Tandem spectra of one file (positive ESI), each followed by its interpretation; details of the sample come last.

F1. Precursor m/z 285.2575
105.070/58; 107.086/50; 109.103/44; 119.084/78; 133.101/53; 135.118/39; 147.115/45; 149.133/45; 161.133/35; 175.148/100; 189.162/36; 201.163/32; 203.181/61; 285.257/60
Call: Ion formula C21H33+; adduct and structure open. Estimated probability 1.00. Eluted at 8.6 min.
Ranked candidates: pregnanediol, CC(O)C1CCC2C3CCC4CC(O)CCC4(C)C3CCC12C as [M+H-2H2O]+ 0.30; C=C1CCC(=CC=C2CCCC3(C)C(C)CCC23)CC1C as [M+H]+ 0.06; bolasterone m, CC1CC2CC(O)CCC2(C)C2CCC3(C)C(CCC3(C)O)C12 as [M+H-2H2O]+ 0.03; something else 0.61
Peaks: 285.257: C21H33+ precursor; 203.181: C15H23+ loss of C6H10; 201.163: C15H21+ loss of C6H12; 189.162: C14H21+ loss of C7H12; 175.148: C13H19+; 161.133: C12H17+; 149.133: C11H17+; 135.118: C10H15+; 133.101: C10H13+; 119.084: C9H11+; 107.086: C8H11+; 105.070: C8H9+

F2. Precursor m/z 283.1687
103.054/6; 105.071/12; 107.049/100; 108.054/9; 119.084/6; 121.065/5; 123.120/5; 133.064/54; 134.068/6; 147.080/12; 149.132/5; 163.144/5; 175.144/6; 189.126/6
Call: Ion formula C19H23O2+; adduct and structure open. Estimated probability 0.95. Eluted at 8.6 min.
Peaks: 189.126: C13H17O+ loss of C6H6O; 149.132: C11H17+; 147.080: C10H11O+; 133.064: C9H9O+; 121.065: C8H9O+; 107.049: C7H7O+; 105.071: C8H9+; 103.054: C8H7+

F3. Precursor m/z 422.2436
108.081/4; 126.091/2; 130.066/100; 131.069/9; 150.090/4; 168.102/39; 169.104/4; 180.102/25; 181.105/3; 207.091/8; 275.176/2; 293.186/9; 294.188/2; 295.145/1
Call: C25H32N3O3+; most likely C25H31N3O3 as [M+H]+. No structure assigned. Estimated probability 0.90. Eluted at 7.0 min.
Peaks: 293.186: C16H25N2O3+; 207.091: C14H11N2+; 180.102: C10H14NO2+; 168.102: C9H14NO2+; 130.066: C9H8N+; 108.081: C7H10N+

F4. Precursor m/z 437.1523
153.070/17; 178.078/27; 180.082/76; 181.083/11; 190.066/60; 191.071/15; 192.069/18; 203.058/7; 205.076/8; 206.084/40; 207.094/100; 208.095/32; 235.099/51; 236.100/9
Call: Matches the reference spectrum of Losartan carboxylic acid. Formula C22H21ClN6O2, ion [M+H]+, structure n1n[nH]nc1-c1ccccc1-c1ccc(Cn2c(CCCC)nc(Cl)c2C(=O)O)cc1. Eluted at 7.1 min.
Peaks: 207.094: C13H16Cl+; 205.076: C14H9N2+; 190.066: C14H8N+; 180.082: C13H10N+; 153.070: C12H9+

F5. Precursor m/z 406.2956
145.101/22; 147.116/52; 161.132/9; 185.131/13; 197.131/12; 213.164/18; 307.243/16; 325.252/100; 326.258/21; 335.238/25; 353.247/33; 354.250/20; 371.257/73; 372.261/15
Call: C24H40NO4+; most likely C24H36O4 as [M+NH4]+. No structure assigned. Likely class: Steroids and steroid derivatives. Estimated probability 0.96. Eluted at 8.0 min.
Ranked candidates for C24H36O4 [M+NH4]+: 3,12-Diketocholanic acid, CC(CCC(=O)O)C1CCC2C3CCC4CC(=O)CCC4(C)C3CC(=O)C12C 0.45; 3,7-Diketocholanic acid, CC(CCC(=O)O)C1CCC2C3C(=O)CC4CC(=O)CCC4(C)C3CCC12C 0.07; something else 0.48
Peaks: 371.257: C24H35O3+ loss of H2O + NH3; 353.247: C24H33O2+ loss of 2 H2O + NH3; 335.238: C24H31O+ loss of H9NO3; 325.252: C23H33O+ loss of CH7NO3; 307.243: C23H31+ loss of CH9NO4; 213.164: C16H21+; 197.131: C15H17+; 185.131: C14H17+; 161.132: C12H17+; 147.116: C11H15+; 145.101: C11H13+

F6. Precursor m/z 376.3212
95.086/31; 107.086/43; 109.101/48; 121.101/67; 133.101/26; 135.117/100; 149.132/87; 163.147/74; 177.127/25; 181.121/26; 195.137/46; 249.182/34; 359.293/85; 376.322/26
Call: Ion formula C24H42NO2+; adduct and structure open. Likely class: Steroids and steroid derivatives. Estimated probability 1.00. Eluted at 7.2 min.
Peaks: 376.322: C24H42NO2+ precursor; 359.293: C24H39O2+ loss of NH3; 249.182: C16H25O2+; 195.137: C12H19O2+; 181.121: C11H17O2+; 177.127: C12H17O+; 163.147: C12H19+; 149.132: C11H17+; 135.117: C10H15+; 133.101: C10H13+; 121.101: C9H13+; 109.101: C8H13+; 107.086: C8H11+; 95.086: C7H11+

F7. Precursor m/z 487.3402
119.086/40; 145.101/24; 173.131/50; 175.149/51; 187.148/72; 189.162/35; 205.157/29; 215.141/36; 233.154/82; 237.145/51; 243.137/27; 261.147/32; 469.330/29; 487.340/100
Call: C30H47O5+; most likely C30H46O5 as [M+H]+. No structure assigned. Likely class: Prenol lipids. Estimated probability 0.94. Eluted at 8.3 min.
Peaks: 487.340: C30H47O5+ precursor; 469.330: C30H45O4+ loss of H2O; 261.147: C16H21O3+; 243.137: C16H19O2+; 233.154: C15H21O2+; 205.157: C14H21O+; 189.162: C14H21+; 187.148: C14H19+; 175.149: C13H19+; 173.131: C13H17+; 145.101: C11H13+; 119.086: C9H11+

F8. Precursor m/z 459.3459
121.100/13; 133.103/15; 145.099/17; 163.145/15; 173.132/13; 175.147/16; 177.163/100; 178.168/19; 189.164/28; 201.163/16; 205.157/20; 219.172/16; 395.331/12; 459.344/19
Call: C29H47O4+; most likely C29H46O4 as [M+H]+. No structure assigned. Estimated probability 0.95. Eluted at 8.6 min.
Peaks: 459.344: C29H47O4+ precursor; 395.331: C28H43O+ loss of CH2O2 + H2O; 219.172: C15H23O+; 201.163: C15H21+; 189.164: C14H21+; 177.163: C13H21+; 175.147: C13H19+; 173.132: C13H17+

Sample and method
Organisms in the study include: Homo sapiens, Rattus norvegicus
Instrument: maXis
Preparation in this study: Stool extracts, C18 reversed-phase UHPLC, Bruker maXis Impact QTOF, positive polarity LC-MS/MS.
Sample: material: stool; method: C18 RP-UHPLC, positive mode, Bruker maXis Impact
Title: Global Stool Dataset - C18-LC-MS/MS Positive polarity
Tags: Stool
